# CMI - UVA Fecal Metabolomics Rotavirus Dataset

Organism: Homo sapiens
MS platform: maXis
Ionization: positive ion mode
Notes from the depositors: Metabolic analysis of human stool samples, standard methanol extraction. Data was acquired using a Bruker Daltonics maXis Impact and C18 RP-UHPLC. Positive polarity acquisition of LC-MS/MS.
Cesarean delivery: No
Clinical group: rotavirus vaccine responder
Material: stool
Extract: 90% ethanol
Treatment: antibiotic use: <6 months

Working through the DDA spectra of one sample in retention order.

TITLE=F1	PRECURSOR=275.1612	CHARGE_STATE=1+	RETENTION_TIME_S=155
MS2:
m/z 86.0962 (I 26) <C5H12N+>
m/z 98.0598 (I 60) <C5H8NO+>
m/z 114.0375 (I 21)
m/z 116.0709 (I 100) <C5H10NO2+>
m/z 128.1069 (I 16) <C7H14NO+>
m/z 132.0813 (I 17) <C9H10N+>
m/z 144.0811 (I 20) <C10H10N+>
m/z 159.0923 (I 25) <C10H11N2+>
m/z 257.1513 (I 24) <C12H21N2O4+>
m/z 259.1096 (I 22)
ID: Likely formula C12H22N2O5 ([M+H]+, ion C12H23N2O5+).

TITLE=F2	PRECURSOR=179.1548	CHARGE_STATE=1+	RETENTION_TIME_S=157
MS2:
m/z 109.0761 (I 34) <C6H9N2+>
m/z 110.0788 (I 2)
m/z 179.1551 (I 100) <precursor>
ID: Ion formula C11H19N2+; adduct and structure open.

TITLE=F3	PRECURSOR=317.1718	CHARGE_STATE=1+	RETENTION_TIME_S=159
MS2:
m/z 86.0962 (I 18) <C5H12N+>
m/z 105.0339 (I 9) <C7H5O+>
m/z 112.0757 (I 49) <C6H10NO+>
m/z 140.0711 (I 100) <C7H10NO2+>
m/z 141.0741 (I 7)
m/z 149.0594 (I 30) <C9H9O2+>
m/z 158.0827 (I 21)
m/z 216.1243 (I 10) <C10H18NO4+>
m/z 253.1551 (I 47) <C13H21N2O3+>
m/z 299.1626 (I 21)
ID: Tentative composition C14H25N2O6+.

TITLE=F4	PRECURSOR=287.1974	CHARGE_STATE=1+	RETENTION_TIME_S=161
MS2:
m/z 86.0597 (I 6) <C4H8NO+>
m/z 126.0921 (I 4)
m/z 128.1067 (I 5) <C7H14NO+>
m/z 142.1232 (I 100) <C8H16NO+>
m/z 143.1263 (I 11)
m/z 287.1978 (I 11) <precursor>
ID: Likely formula C14H26N2O4 ([M+H]+, ion C14H27N2O4+). Class: Carboxylic acids and derivatives.

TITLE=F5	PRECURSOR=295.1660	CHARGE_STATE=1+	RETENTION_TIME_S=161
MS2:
m/z 86.0964 (I 5) <C5H12N+>
m/z 91.0538 (I 14) <C7H7+>
m/z 100.0753 (I 48)
m/z 101.0784 (I 9)
m/z 109.0748 (I 6)
m/z 119.0491 (I 12) <C8H7O+>
m/z 120.0806 (I 5)
m/z 136.0757 (I 100) <C8H10NO+>
m/z 137.0793 (I 7)
m/z 295.1639 (I 9) <precursor>
ID: [M+H]+ of C15H22N2O4. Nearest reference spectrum H-Tyr-Leu-OH, Oc1ccc(CC(N)C(=O)NC(CC(C)C)C(=O)O)cc1; the fit is partial, so an isomer is as likely. Ambiguous: H-Tyr-Ile-OH (CCC(C)C(NC(=O)C(N)Cc1ccc(O)cc1)C(=O)O) fits too.

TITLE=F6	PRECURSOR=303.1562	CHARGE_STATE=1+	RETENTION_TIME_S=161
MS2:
m/z 84.0441 (I 82) <C4H6NO+>
m/z 86.0966 (I 82) <C5H12N+>
m/z 100.0765 (I 39) <C5H10NO+>
m/z 112.0759 (I 50) <C6H10NO+>
m/z 116.0711 (I 46) <C5H10NO2+>
m/z 126.0556 (I 49) <C6H8NO2+>
m/z 143.1190 (I 81) <C7H15N2O+>
m/z 144.0648 (I 100) <C6H10NO3+>
m/z 243.1357 (I 47) <C11H19N2O4+>
m/z 271.1650 (I 55)
ID: Tentative composition C13H23N2O6+.

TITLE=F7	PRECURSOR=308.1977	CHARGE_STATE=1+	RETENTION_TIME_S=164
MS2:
m/z 83.0494 (I 4) <C5H7O+>
m/z 98.0598 (I 14) <C5H8NO+>
m/z 109.0764 (I 33) <C6H9N2+>
m/z 110.0788 (I 2)
m/z 116.0703 (I 18) <C5H10NO2+>
m/z 118.0863 (I 8) <C5H12NO2+>
m/z 154.1225 (I 3) <C9H16NO+>
m/z 168.1034 (I 3)
m/z 200.1288 (I 2) <C10H18NO3+>
m/z 308.1985 (I 100) <precursor>
ID: Likely formula C16H25N3O3 ([M+H]+, ion C16H26N3O3+).

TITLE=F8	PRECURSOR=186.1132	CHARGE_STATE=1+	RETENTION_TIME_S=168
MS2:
m/z 84.0796 (I 13)
m/z 95.0848 (I 21) <C7H11+>
m/z 109.0653 (I 5) <C7H9O+>
m/z 114.0898 (I 8)
m/z 123.0809 (I 51) <C8H11O+>
m/z 141.0929 (I 17)
m/z 151.0750 (I 14) <C9H11O2+>
m/z 168.1046 (I 7)
m/z 169.0856 (I 10) <C9H13O3+>
m/z 186.1133 (I 100) <precursor>
ID: Ion formula C9H16NO3+; adduct and structure open.

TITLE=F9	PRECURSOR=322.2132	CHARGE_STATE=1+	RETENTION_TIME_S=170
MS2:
m/z 83.0490 (I 3) <C5H7O+>
m/z 86.0964 (I 23) <C5H12N+>
m/z 109.0764 (I 35) <C6H9N2+>
m/z 130.0873 (I 11) <C6H12NO2+>
m/z 132.1020 (I 7) <C6H14NO2+>
m/z 136.0651 (I 3)
m/z 168.1409 (I 7)
m/z 176.1071 (I 3) <C11H14NO+>
m/z 230.1580 (I 3)
m/z 322.2135 (I 100) <precursor>
ID: Ion formula C17H28N3O3+; adduct and structure open. Class: Carboxylic acids and derivatives.

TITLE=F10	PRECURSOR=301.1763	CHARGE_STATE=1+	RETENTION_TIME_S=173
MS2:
m/z 111.0679 (I 30)
m/z 112.0757 (I 18) <C6H10NO+>
m/z 138.0922 (I 19) <C8H12NO+>
m/z 140.0703 (I 33) <C7H10NO2+>
m/z 156.1024 (I 100) <C8H14NO2+>
m/z 157.1058 (I 8)
m/z 166.0882 (I 17)
m/z 184.1348 (I 20)
m/z 253.1560 (I 10) <C13H21N2O3+>
m/z 283.1656 (I 17) <C14H23N2O4+>
ID: Tentative composition C14H25N2O5+.

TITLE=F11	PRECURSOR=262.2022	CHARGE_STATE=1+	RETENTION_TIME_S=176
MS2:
m/z 109.1015 (I 38) <C8H13+>
m/z 123.0810 (I 25) <C8H11O+>
m/z 125.0960 (I 43) <C8H13O+>
m/z 127.1116 (I 63) <C8H15O+>
m/z 151.1120 (I 37) <C10H15O+>
m/z 209.1535 (I 74) <C13H21O2+>
m/z 210.1586 (I 20)
m/z 227.1325 (I 23)
m/z 227.1651 (I 100) <C13H23O3+>
m/z 245.1394 (I 27)
ID: Likely formula C13H24O4 ([M+NH4]+, ion C13H28NO4+).
Possible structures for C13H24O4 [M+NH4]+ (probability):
CC(=O)CCC(O)C1(C)CCC(C(C)(C)O)O1 0.11
other 0.89

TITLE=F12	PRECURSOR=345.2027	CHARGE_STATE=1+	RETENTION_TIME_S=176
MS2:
m/z 110.0594 (I 13) <C6H8NO+>
m/z 111.0679 (I 28)
m/z 126.0926 (I 10)
m/z 138.0909 (I 10) <C8H12NO+>
m/z 163.0769 (I 10)
m/z 168.1029 (I 100) <C9H14NO2+>
m/z 169.1070 (I 10)
m/z 198.1499 (I 92) <C11H20NO2+>
m/z 208.1354 (I 11)
m/z 327.1921 (I 51) <C16H27N2O5+>
ID: Tentative composition C16H29N2O6+.

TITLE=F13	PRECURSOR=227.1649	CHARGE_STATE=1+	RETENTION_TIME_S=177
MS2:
m/z 99.0435 (I 19) <C5H7O2+>
m/z 109.1013 (I 60) <C8H13+>
m/z 123.0808 (I 42) <C8H11O+>
m/z 125.0966 (I 35) <C8H13O+>
m/z 127.1118 (I 59) <C8H15O+>
m/z 133.1018 (I 16) <C10H13+>
m/z 151.1120 (I 54) <C10H15O+>
m/z 191.1444 (I 20) <C13H19O+>
m/z 209.1548 (I 100) <C13H21O2+>
m/z 227.1645 (I 17) <precursor>
ID: Ion formula C13H23O3+; adduct and structure open.

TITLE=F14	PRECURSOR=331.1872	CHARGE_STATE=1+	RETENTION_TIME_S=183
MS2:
m/z 105.0334 (I 19) <C7H5O+>
m/z 110.0602 (I 16) <C6H8NO+>
m/z 112.0763 (I 70) <C6H10NO+>
m/z 149.0604 (I 87) <C9H9O2+>
m/z 168.1026 (I 86) <C9H14NO2+>
m/z 186.1136 (I 31) <C9H16NO3+>
m/z 211.1437 (I 15) <C11H19N2O2+>
m/z 257.1496 (I 34) <C12H21N2O4+>
m/z 313.1751 (I 32) <C15H25N2O5+>
m/z 331.1876 (I 100) <precursor>
ID: Tentative composition C15H27N2O6+.

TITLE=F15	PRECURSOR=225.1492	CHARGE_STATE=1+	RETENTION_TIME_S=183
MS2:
m/z 83.0866 (I 13) <C6H11+>
m/z 95.0472 (I 14)
m/z 97.0644 (I 12) <C6H9O+>
m/z 99.0449 (I 23) <C5H7O2+>
m/z 137.0944 (I 10)
m/z 149.0979 (I 27)
m/z 163.1095 (I 14)
m/z 207.1382 (I 100) <C13H19O2+>
m/z 208.1485 (I 11)
m/z 225.1457 (I 27)
ID: Ion formula C13H21O3+; adduct and structure open.
Possible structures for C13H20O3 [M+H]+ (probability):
Annuionone A, CC(=O)CCC1C2(C)COC1(C)CC(=O)C2 0.07
CC12CCC(=O)CC1(C)C1(CC2)OCCO1 0.03
other 0.90

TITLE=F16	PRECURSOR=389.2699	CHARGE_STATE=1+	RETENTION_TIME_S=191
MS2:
m/z 133.1012 (I 19) <C10H13+>
m/z 143.0841 (I 18)
m/z 145.1012 (I 21) <C11H13+>
m/z 155.0867 (I 20)
m/z 157.1015 (I 17) <C12H13+>
m/z 159.1175 (I 17) <C12H15+>
m/z 335.2400 (I 22)
m/z 353.2484 (I 100) <C24H33O2+>
m/z 354.2486 (I 21)
m/z 371.2590 (I 97) <C24H35O3+>
ID: Ion formula C24H37O4+; adduct and structure open. Class: Steroids and steroid derivatives.

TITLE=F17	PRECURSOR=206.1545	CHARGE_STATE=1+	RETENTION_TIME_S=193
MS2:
m/z 107.0739 (I 1)
m/z 108.0799 (I 3)
m/z 121.0891 (I 5) <C8H11N+•>
m/z 122.0957 (I 1)
m/z 139.0636 (I 3)
m/z 150.0916 (I 23) <C9H12NO+>
m/z 151.0950 (I 1)
m/z 173.0581 (I 1)
m/z 178.1608 (I 2)
m/z 206.1551 (I 100) <precursor>
ID: Ion formula C13H20NO+; adduct and structure open.

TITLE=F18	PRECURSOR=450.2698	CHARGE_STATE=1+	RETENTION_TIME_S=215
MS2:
m/z 97.1011 (I 14) <C7H13+>
m/z 125.0957 (I 28) <C8H13O+>
m/z 171.1017 (I 19) <C9H15O3+>
m/z 189.1113 (I 11) <C9H17O4+>
m/z 227.1288 (I 61) <C12H19O4+>
m/z 228.1355 (I 10)
m/z 245.1392 (I 100) <C12H21O5+>
m/z 246.1425 (I 9)
m/z 397.2260 (I 21)
m/z 415.2356 (I 32)
ID: Tentative composition C21H40NO9+.

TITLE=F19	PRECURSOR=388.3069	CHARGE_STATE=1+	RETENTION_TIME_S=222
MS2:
m/z 85.0288 (I 43) <C4H5O2+>
m/z 99.0439 (I 4) <C5H7O2+>
m/z 131.0886 (I 4)
m/z 133.1031 (I 4)
m/z 209.1891 (I 4) <C14H25O+>
m/z 311.2241 (I 18)
m/z 312.2262 (I 4)
m/z 353.2448 (I 6)
m/z 370.2864 (I 4)
m/z 388.3070 (I 100) <precursor>
ID: Ion formula C21H42NO5+; adduct and structure open.

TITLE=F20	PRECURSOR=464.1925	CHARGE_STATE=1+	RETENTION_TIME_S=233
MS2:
m/z 89.0598 (I 20) <C4H9O2+>
m/z 105.0335 (I 20) <C7H5O+>
m/z 106.0393 (I 4)
m/z 149.0239 (I 42) <C8H5O3+>
m/z 149.0596 (I 100) <C9H9O2+>
m/z 150.0313 (I 4)
m/z 150.0629 (I 10)
m/z 193.0535 (I 5)
m/z 193.0866 (I 21) <C11H13O3+>
m/z 237.0741 (I 7)
ID: Likely formula C23H26O9 ([M+NH4]+, ion C23H30NO9+). Class: Benzene and substituted derivatives.
Possible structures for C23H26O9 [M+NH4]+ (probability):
O=C(OCCOCCOC(=O)c1ccccc1C(=O)OCCOCCO)c1ccccc1 (in silico) 0.23
other 0.77
